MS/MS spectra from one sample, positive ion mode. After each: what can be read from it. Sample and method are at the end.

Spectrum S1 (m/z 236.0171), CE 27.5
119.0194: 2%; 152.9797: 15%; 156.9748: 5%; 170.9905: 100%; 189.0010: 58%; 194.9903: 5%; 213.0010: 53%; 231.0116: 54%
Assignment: Not annotated.

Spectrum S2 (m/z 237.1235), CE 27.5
103.0547: 4% C8H7+; 120.0811: 100% C8H10N+; 136.0759: 2%; 146.0601: 3%; 237.1237: 5% C12H17N2O3+ precursor
Assignment: Ion C12H17N2O3+, likely [M+H]+ of C12H16N2O3; structure open. Likely class: Carboxylic acids and derivatives.
Structure candidates for C12H16N2O3 [M+H]+, most likely first: 2-(ethylcarbamoylamino)-3-phenylpropanoic acid, CCNC(=O)NC(Cc1ccccc1)C(=O)O 0.14; Ala-phe, CC(N)C(=O)NC(Cc1ccccc1)C(=O)O 0.11; beta-Ala-Phe, NCCC(=O)NC(Cc1ccccc1)C(=O)O 0.05; other 0.70

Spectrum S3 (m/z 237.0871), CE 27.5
74.0245: 5% C2H4NO2+; 94.0658: 9% C6H8N+; 98.9758: 2%; 99.0083: 2% C4H3O3+; 118.0655: 10% C8H8N+; 120.0449: 4% C7H6NO+ from *c1ccccc1NC=O; 128.0496: 4%; 130.0653: 3% C9H8N+; 132.0446: 3% C8H6NO+; 136.0759: 12% C8H10NO+; 146.0602: 100% C9H8NO+ (loss of C2H5NO3); 148.0396: 4% C8H6NO2+ from *C(=O)c1ccccc1NC=O; 150.0552: 4% C8H8NO2+ from *C(=O)c1ccccc1NC=O; 157.0758: 2%; 164.0710: 3% C9H10NO2+ from *CC(=O)c1ccccc1NC=O; 174.0554: 13% C10H8NO2+ (loss of CH5NO2); 191.0820: 4% C10H11N2O2+ (loss of CH2O2); 192.0656: 10% C10H10NO3+ (loss of CH3NO); 202.0500: 5% C11H8NO3+ (loss of H2O + NH3); 220.0605: 5% C11H10NO4+ (loss of NH3); 237.0880: 8% C11H13N2O4+ precursor
Assignment: C11H12N2O4, seen as [M+H]+. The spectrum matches Formylkynurenine, NC(CC(=O)c1ccccc1NC=O)C(=O)O (MSI level 2).

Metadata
Species named by the depositors: Calystegia hederacea
Instrument: Q Exactive
Project: Reference metabolome of Calystegia hederacea, several tissues, redundant spectra removed
